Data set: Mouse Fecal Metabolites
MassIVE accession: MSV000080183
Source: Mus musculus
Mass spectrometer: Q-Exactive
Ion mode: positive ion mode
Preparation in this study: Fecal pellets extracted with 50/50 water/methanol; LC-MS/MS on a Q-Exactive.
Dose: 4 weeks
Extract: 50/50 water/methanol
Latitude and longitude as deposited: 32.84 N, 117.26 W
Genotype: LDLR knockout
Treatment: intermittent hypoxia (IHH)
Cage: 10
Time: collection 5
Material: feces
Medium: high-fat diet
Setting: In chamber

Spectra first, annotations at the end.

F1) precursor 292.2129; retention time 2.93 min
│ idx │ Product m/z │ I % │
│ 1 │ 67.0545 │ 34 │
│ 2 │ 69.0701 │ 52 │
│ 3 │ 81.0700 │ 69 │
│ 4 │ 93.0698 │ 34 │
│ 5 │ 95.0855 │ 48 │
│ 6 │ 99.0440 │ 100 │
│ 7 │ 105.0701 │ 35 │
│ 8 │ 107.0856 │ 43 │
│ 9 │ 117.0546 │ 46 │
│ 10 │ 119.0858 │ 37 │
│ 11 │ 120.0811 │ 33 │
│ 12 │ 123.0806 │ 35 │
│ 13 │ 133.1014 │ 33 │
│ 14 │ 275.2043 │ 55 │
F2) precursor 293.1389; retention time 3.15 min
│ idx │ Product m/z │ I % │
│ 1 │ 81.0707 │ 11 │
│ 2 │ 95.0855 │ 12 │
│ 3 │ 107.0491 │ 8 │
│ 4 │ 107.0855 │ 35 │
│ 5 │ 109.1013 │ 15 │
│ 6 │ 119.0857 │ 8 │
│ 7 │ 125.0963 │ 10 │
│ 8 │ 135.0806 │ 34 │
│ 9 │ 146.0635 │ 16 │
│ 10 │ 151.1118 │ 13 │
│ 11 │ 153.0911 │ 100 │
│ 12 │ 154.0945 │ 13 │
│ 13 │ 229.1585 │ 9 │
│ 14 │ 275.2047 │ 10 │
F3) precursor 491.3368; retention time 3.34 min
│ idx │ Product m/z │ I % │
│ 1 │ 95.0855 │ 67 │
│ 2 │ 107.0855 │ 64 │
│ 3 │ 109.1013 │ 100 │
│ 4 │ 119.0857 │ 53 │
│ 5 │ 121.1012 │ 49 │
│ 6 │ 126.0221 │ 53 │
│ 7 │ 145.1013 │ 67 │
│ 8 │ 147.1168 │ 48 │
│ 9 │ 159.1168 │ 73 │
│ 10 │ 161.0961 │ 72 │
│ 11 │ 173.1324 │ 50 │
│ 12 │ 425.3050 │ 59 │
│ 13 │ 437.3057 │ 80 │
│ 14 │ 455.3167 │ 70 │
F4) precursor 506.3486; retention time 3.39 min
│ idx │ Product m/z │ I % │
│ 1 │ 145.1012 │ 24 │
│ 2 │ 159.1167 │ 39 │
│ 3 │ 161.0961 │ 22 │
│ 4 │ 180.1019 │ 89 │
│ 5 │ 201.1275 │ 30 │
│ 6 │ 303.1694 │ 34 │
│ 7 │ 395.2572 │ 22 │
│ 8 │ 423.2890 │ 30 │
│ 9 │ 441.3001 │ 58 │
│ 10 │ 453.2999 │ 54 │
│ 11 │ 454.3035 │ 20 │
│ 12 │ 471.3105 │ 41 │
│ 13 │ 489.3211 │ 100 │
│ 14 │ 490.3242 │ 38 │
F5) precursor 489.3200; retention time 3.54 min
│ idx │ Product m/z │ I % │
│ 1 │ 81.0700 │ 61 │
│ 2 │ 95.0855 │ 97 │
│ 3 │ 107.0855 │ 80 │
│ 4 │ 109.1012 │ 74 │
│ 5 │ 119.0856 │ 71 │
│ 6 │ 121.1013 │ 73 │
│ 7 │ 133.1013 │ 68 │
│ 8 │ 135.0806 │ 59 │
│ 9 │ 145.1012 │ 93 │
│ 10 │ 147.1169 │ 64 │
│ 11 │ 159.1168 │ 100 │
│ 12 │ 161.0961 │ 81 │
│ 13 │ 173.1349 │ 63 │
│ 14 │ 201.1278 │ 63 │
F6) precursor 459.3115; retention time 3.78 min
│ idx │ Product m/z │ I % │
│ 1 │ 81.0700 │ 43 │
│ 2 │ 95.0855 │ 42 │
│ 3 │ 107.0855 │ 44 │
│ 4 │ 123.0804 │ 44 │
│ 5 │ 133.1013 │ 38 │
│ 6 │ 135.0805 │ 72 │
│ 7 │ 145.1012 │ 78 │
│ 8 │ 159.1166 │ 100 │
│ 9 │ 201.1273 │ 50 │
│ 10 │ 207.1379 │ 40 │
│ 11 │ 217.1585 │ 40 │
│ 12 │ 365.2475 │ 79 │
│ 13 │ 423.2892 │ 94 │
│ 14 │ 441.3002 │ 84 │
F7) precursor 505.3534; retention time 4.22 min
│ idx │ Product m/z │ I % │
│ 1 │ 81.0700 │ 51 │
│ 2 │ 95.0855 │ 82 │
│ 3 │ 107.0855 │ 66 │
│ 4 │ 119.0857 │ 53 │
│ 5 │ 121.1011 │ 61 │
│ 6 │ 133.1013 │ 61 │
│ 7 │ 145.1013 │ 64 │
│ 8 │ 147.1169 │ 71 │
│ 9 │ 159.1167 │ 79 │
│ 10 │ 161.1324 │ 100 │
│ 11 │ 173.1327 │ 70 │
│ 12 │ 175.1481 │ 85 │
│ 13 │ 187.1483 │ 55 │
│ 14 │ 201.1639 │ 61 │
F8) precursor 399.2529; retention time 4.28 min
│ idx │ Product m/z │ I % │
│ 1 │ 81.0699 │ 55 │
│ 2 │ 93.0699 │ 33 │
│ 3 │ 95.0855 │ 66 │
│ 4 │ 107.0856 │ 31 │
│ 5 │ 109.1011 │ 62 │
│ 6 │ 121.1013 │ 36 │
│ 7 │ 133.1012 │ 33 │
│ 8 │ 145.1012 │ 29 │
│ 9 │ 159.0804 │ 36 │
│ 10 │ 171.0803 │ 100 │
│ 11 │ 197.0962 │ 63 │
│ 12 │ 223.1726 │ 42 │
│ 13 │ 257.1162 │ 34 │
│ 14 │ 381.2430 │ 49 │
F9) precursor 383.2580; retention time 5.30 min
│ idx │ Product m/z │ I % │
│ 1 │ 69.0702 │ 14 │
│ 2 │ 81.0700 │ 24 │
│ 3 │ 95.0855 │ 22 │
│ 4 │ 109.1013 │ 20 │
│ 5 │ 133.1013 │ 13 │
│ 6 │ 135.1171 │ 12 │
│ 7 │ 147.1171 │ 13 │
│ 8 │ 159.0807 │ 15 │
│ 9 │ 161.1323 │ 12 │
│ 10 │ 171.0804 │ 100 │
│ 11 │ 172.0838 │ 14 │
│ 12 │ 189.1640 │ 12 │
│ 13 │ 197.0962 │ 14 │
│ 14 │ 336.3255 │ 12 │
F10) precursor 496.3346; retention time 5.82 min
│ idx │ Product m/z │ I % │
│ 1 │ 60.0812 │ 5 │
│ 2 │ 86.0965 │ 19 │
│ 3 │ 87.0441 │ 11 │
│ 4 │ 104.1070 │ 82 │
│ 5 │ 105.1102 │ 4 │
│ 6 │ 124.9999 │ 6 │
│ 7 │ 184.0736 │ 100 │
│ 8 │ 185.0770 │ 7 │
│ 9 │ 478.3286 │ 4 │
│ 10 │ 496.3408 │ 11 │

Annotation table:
F1 (292.2129): Ion formula C14H30NO5+; adduct and structure open. This ion alone may not settle the call. (p = 0.91).
Annotated peaks: 133.1014 C10H13+ | 123.0806 C8H11O+ | 120.0811 C8H10N+ | 119.0858 C9H11+ | 117.0546 C5H9O3+ | 107.0856 C8H11+ | 105.0701 C8H9+ | 99.0440 C5H7O2+ | 95.0855 C7H11+ | 93.0698 C7H9+ | 81.0700 C6H9+ | 69.0701 C5H9+ | 67.0545 C5H7+
F2 (293.1389): Ion C16H21O5+, likely [M+H]+ of C16H20O5; structure open. (p = 0.72).
Annotated peaks: 153.0911 C9H13O2+ | 151.1118 C10H15O+ | 135.0806 C9H11O+ | 125.0963 C8H13O+ | 119.0857 C9H11+ | 109.1013 C8H13+ | 107.0855 C8H11+ | 107.0491 C7H7O+ | 95.0855 C7H11+ | 81.0707 C6H9+
F3 (491.3368): The ion is best explained as C29H47O6+.
Annotated peaks: 455.3167 C29H43O4+ loss of 2 H2O | 437.3057 C29H41O3+ loss of 3 H2O | 425.3050 C28H41O3+ loss of CH6O3 | 173.1324 C13H17+ | 161.0961 C11H13O+ | 159.1168 C12H15+ | 147.1168 C11H15+ | 145.1013 C11H13+ | 121.1012 C9H13+ | 119.0857 C9H11+ | 109.1013 C8H13+ | 107.0855 C8H11+ | 95.0855 C7H11+
F4 (506.3486): Ion formula C29H48NO6+; adduct and structure open. (p = 1.00).
Annotated peaks: 489.3211 C29H45O6+ loss of NH3 | 471.3105 C29H43O5+ loss of H2O + NH3 | 453.2999 C29H41O4+ loss of 2 H2O + NH3 | 441.3001 C28H41O4+ loss of CH7NO2 | 423.2890 C28H39O3+ loss of CH9NO3 | 395.2572 C26H35O3+ | 201.1275 C14H17O+ | 180.1019 C10H14NO2+ | 161.0961 C11H13O+ | 159.1167 C12H15+ | 145.1012 C11H13+
F5 (489.3200): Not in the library, but it fragments like 11-Anhydro-16-oxoalisol A (CC(CC(O)C(O)C(C)(C)O)C1=C2C=CC3C4(C)CCC(=O)C(C)(C)C4CCC3(C)C2(C)CC1=O) offset by +1.9793 = +O -CH2. So [M+H]+ of C29H44O6. The formula is firmer than the structure.
Annotated peaks: 201.1278 C14H17O+ | 161.0961 C11H13O+ | 159.1168 C12H15+ | 147.1169 C11H15+ | 145.1012 C11H13+ | 135.0806 C9H11O+ | 133.1013 C10H13+ | 121.1013 C9H13+ | 119.0856 C9H11+ | 109.1012 C8H13+ | 107.0855 C8H11+ | 95.0855 C7H11+ | 81.0700 C6H9+
F6 (459.3115): Ion formula C28H43O5+; adduct and structure open.
Annotated peaks: 441.3002 C28H41O4+ loss of H2O | 423.2892 C28H39O3+ loss of 2 H2O | 365.2475 C25H33O2+ loss of C3H10O3 | 217.1585 C15H21O+ | 207.1379 C13H19O2+ | 201.1273 C14H17O+ | 159.1166 C12H15+ | 145.1012 C11H13+ | 135.0805 C9H11O+ | 133.1013 C10H13+ | 123.0804 C8H11O+ | 107.0855 C8H11+ | 95.0855 C7H11+ | 81.0700 C6H9+
F7 (505.3534): Ion C30H49O6+, likely [M+H]+ of C30H48O6; structure open. Class: Prenol lipids. (p = 0.98).
Possible structures for C30H48O6 [M+H]+ (probability): Myrianthic acid, CC1CCC2(C(=O)O)CCC3(C)C(=CCC4C5(C)CC(O)C(O)C(C)(CO)C5CCC43C)C2C1(C)O: 7% | CC1(C)CCC23C(=O)OC4(CCC5C6(C)CC(O)C(O)C(C)(CO)C6CCC5(C)C4(C)CC2O)C3C1: 5% | other: 88%
Annotated peaks: 201.1639 C15H21+ | 187.1483 C14H19+ | 175.1481 C13H19+ | 173.1327 C13H17+ | 161.1324 C12H17+ | 159.1167 C12H15+ | 147.1169 C11H15+ | 145.1013 C11H13+ | 133.1013 C10H13+ | 121.1011 C9H13+ | 119.0857 C9H11+ | 107.0855 C8H11+ | 95.0855 C7H11+ | 81.0700 C6H9+
F8 (399.2529): Ion formula C25H35O4+; adduct and structure open.
Annotated peaks: 381.2430 C25H33O3+ loss of H2O | 257.1162 C16H17O3+ | 197.0962 C14H13O+ | 171.0803 C12H11O+ | 159.0804 C11H11O+ | 145.1012 C11H13+ | 133.1012 C10H13+ | 121.1013 C9H13+ | 109.1011 C8H13+ | 107.0856 C8H11+ | 95.0855 C7H11+ | 93.0699 C7H9+ | 81.0699 C6H9+
F9 (383.2580): The ion is best explained as C25H35O3+.
Annotated peaks: 197.0962 C14H13O+ | 189.1640 C14H21+ | 171.0804 C12H11O+ | 161.1323 C12H17+ | 159.0807 C11H11O+ | 147.1171 C11H15+ | 135.1171 C10H15+ | 133.1013 C10H13+ | 109.1013 C8H13+ | 95.0855 C7H11+ | 81.0700 C6H9+ | 69.0702 C5H9+
F10 (496.3346): Ion formula C24H51NO7P+; adduct and structure open.
Annotated peaks: 496.3408 C24H51NO7P+ precursor | 478.3286 C24H49NO6P+ loss of H2O | 184.0736 C5H15NO4P+ | 124.9999 C2H6O4P+ | 104.1070 C5H14NO+ | 87.0441 C4H7O2+ | 86.0965 C5H12N+ | 60.0812 C3H10N+
